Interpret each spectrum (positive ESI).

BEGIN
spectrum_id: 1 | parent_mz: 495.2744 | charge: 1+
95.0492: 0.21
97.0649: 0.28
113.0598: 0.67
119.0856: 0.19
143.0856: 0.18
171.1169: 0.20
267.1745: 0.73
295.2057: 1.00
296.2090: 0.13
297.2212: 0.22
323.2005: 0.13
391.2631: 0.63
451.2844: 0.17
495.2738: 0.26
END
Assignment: Composition C30H39O6+; not identified further. This ion alone may not settle the call. It comes off at 5.8 min.

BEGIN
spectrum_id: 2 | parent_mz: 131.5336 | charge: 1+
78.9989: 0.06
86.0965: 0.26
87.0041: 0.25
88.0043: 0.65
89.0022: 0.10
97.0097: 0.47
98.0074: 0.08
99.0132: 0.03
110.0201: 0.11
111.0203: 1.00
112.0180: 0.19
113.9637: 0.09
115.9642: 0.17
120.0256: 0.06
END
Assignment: Unassigned. It comes off at 7.8 min.

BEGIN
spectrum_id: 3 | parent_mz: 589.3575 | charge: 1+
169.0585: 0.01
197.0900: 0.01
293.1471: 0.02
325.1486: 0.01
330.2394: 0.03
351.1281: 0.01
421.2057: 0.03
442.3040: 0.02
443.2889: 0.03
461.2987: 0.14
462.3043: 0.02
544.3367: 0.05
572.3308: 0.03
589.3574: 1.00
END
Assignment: Fragments: 544.3367 C28H47N3NaO6+, 443.2889 C24H40N2NaO4+, 421.2057 C18H30N4NaO6+. C29H50N4NaO7+; most likely C29H50N4O7 as [M+Na]+. No structure assigned. It comes off at 5.9 min.

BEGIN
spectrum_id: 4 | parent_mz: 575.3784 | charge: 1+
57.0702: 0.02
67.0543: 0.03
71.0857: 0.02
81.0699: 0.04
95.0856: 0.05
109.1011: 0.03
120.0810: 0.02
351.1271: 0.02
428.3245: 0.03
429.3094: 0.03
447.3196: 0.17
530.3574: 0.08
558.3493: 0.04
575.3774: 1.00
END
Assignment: Assigned ions: 530.3574 C28H49N3NaO5+, 429.3094 C24H42N2NaO3+, 428.3245 C24H43N3NaO2+, 109.1011 C8H13+, 95.0856 C7H11+, 81.0699 C6H9+. C29H52N4NaO6+; most likely C29H52N4O6 as [M+Na]+. No structure assigned. It comes off at 6.4 min.

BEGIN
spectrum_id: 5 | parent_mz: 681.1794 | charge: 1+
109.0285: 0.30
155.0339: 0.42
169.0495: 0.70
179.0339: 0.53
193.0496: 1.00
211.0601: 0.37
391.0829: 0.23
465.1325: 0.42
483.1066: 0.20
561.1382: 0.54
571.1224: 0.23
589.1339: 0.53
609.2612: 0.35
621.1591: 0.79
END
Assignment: Peaks explained: 621.1591 C32H29O13+, 589.1339 C31H25O12+, 561.1382 C30H25O11+, 193.0496 C10H9O4+, 179.0339 C9H7O4+, 169.0495 C8H9O4+. C34H33O15+; most likely C34H32O15 as [M+H]+. No structure assigned. It comes off at 6.7 min.
Chance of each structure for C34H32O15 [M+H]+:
COC(=O)C12Oc3c(c(O)cc(C)c3-c3ccc4c(c3O)C(=O)C3C(=O)CC(C)C(O)C3(C(=O)OC)O4)C(=O)C1C(=O)CCC2OC(C)=O (20%)
COC(=O)C12Oc3cc(C)c(-c4ccc(O)c5c4OC4(C(=O)OC)C(C(=O)CC(C)C4OC(C)=O)C5=O)c(O)c3C(=O)C1C(=O)CCC2O (11%)
not listed (69%)

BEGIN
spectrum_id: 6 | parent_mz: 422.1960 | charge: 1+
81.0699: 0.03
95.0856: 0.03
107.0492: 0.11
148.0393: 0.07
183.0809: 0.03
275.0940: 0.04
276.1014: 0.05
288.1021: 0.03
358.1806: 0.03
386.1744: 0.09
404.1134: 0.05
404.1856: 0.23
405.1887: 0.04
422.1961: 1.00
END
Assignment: Tentative composition C25H28NO5+. It comes off at 5.6 min.

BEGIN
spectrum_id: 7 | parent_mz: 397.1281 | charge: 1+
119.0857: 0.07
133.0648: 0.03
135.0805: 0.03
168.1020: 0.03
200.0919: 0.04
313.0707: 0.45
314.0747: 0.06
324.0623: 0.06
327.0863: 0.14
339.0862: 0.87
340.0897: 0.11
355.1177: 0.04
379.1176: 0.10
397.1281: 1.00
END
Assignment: Fragments: 379.1176 C22H19O6+, 355.1177 C20H19O6+, 339.0862 C19H15O6+, 327.0863 C18H15O6+, 313.0707 C17H13O6+, 119.0857 C9H11+. Composition C22H21O7+; not identified further. It comes off at 7.0 min.

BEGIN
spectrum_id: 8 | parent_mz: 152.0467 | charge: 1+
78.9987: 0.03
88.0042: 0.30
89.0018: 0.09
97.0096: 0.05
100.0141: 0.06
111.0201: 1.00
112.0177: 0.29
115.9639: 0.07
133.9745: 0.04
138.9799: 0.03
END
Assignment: Unassigned. It comes off at 9.3 min.

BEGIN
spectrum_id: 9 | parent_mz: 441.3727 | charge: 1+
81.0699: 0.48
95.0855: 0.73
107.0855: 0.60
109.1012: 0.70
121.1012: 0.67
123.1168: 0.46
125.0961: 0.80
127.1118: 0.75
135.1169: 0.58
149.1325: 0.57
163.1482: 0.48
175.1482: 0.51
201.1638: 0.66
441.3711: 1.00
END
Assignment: Peaks explained: 125.0961 C8H13O+, 109.1012 C8H13+, 95.0855 C7H11+. Formula C30H48O2, ion [M+H]+. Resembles 22-Hydoxy-2-hopen-1-one (CC(C)(O)C1CCC2(C)C1CCC1(C)C2CCC2C3(C)C(=O)C=CC(C)(C)C3CCC21C) but not peak for peak; possibly an isomer. It comes off at 7.7 min.

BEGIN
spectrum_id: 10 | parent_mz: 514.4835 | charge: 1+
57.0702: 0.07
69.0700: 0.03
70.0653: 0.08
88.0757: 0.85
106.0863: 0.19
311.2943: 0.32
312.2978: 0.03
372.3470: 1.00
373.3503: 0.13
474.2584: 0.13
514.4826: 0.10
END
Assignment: Peaks explained: 372.3470 C22H46NO3+, 311.2943 C20H39O2+. Level 4: C31H64NO4+. It comes off at 8.8 min.

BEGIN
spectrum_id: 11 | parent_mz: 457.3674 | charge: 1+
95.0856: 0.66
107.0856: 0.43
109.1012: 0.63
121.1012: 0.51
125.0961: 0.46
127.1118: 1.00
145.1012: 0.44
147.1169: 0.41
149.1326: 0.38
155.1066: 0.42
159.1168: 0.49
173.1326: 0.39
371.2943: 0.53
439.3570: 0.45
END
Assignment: Fragments: 439.3570 C30H47O2+, 159.1168 C12H15+, 125.0961 C8H13O+, 121.1012 C9H13+, 109.1012 C8H13+, 95.0856 C7H11+. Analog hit: 22-Hydoxy-2-hopen-1-one | CC(C)(O)C1CCC2(C)C1CCC1(C)C2CCC2C3(C)C(=O)C=CC(C)(C)C3CCC21C | [M+H]+ | delta +15.9949 | +O. Likely C30H48O3, observed as [M+H]+. Treat the relationship as a lead only. It comes off at 7.8 min.

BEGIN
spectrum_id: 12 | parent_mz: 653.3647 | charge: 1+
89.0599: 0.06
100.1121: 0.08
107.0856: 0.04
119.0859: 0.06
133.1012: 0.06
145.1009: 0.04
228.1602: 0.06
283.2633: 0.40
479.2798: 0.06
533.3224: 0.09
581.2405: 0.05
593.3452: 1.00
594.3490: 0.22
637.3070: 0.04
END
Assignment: Fragments: 593.3452 C34H50NaO7+, 533.3224 C32H46NaO5+, 479.2798 C30H39O5+, 283.2633 C18H35O2+, 133.1012 C10H13+, 119.0859 C9H11+. C36H54NaO9+; most likely C36H54O9 as [M+Na]+. No structure assigned. It comes off at 8.3 min.

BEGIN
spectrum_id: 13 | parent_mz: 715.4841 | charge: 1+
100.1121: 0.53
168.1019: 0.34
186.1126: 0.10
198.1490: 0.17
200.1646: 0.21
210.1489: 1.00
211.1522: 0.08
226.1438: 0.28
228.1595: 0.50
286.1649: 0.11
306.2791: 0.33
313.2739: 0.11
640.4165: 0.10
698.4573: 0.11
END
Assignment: Fragments: 228.1595 C12H22NO3+, 210.1489 C12H20NO2+, 100.1121 C6H14N+. C36H67N4O10+; most likely C36H63N3O10 as [M+NH4]+. No structure assigned. It comes off at 7.4 min.

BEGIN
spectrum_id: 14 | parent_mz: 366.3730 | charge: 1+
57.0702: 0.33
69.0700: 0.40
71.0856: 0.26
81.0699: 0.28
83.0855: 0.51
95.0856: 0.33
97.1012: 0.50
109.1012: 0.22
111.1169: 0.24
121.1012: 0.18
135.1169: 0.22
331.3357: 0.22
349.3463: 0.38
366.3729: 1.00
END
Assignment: Assigned ions: 349.3463 C24H45O+, 97.1012 C7H13+, 95.0856 C7H11+, 83.0855 C6H11+, 69.0700 C5H9+, 57.0702 C4H9+. Composition C24H48NO+; not identified further. It comes off at 9.8 min.

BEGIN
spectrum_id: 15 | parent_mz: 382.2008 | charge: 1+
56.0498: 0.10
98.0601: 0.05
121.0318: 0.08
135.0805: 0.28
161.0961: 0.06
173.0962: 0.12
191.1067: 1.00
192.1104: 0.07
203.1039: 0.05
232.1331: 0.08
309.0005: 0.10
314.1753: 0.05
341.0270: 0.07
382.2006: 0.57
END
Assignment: Assigned ions: 191.1067 C12H15O2+, 173.0962 C12H13O+, 135.0805 C9H11O+, 56.0498 C3H6N+. Composition C23H28NO4+; not identified further. It comes off at 6.3 min.

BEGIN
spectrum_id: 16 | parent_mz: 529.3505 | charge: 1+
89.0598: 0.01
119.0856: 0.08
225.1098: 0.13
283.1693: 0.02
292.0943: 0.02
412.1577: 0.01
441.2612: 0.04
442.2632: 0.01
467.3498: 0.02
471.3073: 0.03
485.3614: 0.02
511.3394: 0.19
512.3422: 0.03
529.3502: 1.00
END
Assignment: Main product ions: 511.3394 C30H48NaO5+, 471.3073 C27H44NaO5+, 441.2612 C25H38NaO5+, 283.1693 C19H23O2+, 225.1098 C10H18NaO4+, 119.0856 C9H11+. C30H50NaO6+; most likely C30H50O6 as [M+Na]+. No structure assigned. It comes off at 6.5 min.

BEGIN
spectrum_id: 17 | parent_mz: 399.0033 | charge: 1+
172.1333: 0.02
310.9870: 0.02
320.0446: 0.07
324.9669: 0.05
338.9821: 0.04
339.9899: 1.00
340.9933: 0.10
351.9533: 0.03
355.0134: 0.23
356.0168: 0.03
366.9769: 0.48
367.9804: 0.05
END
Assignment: Assigned ions: 366.9769 C16H9Cl2O6+, 355.0134 C16H13Cl2O5+. C17H13Cl2O7+; most likely C17H12Cl2O7 as [M+H]+. No structure assigned. It comes off at 5.5 min.
Chance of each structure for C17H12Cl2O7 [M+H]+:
Geodin, COC(=O)C1=CC(=O)C=C(OC)C12Oc1c(Cl)c(C)c(Cl)c(O)c1C2=O (27%)
COC(=O)C1=CC(=O)C=C(C)C12Oc1c(Cl)c(OC)c(Cl)c(O)c1C2=O (in silico) (4%)
not listed (69%)

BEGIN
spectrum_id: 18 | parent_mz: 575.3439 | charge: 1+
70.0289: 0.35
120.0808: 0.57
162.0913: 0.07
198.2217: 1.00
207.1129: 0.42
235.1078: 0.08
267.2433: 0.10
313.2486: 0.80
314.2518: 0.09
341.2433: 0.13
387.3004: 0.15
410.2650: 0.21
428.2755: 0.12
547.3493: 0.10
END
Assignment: Main product ions: 313.2486 C17H33N2O3+, 198.2217 C13H28N+. C30H47N4O7+; most likely C30H46N4O7 as [M+H]+. No structure assigned. It comes off at 6.2 min.

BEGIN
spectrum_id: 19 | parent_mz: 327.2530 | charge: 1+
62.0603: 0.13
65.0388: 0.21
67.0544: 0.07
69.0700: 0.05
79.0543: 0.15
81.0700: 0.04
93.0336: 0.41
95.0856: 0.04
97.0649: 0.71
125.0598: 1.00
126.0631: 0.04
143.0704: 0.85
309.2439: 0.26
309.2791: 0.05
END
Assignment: Fragments: 143.0704 C7H11O3+, 125.0598 C7H9O2+. C19H35O4+; most likely C19H34O4 as [M+H]+. No structure assigned. It comes off at 7.1 min.

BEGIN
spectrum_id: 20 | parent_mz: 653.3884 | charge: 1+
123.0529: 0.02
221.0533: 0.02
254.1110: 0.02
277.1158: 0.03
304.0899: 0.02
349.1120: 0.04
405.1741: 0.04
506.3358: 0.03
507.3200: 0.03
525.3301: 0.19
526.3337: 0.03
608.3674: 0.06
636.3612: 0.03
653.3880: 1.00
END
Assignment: Main product ions: 608.3674 C33H51N3NaO6+, 506.3358 C29H45N3NaO3+, 405.1741 C17H26N4NaO6+, 349.1120 C13H18N4NaO6+. C34H54N4NaO7+; most likely C34H54N4O7 as [M+Na]+. No structure assigned. It comes off at 6.4 min.

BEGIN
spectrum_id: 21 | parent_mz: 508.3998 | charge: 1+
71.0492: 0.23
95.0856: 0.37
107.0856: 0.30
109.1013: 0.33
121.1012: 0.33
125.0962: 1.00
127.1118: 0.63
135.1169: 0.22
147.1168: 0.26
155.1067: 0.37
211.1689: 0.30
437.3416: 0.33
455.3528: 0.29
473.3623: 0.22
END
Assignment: Main product ions: 155.1067 C9H15O2+, 127.1118 C8H15O+, 125.0962 C8H13O+, 95.0856 C7H11+. Composition C30H54NO5+; not identified further. It comes off at 7.1 min.

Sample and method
Organism: Alternaria
Acquired on: Q Exactive
Sample: extract: ethyl acetate; method: C18 reverse phase, positive ESI, Q Exactive; material: fungal culture extract; time: 3 weeks
Data set: Chemical and Genetic Fungal Diversity
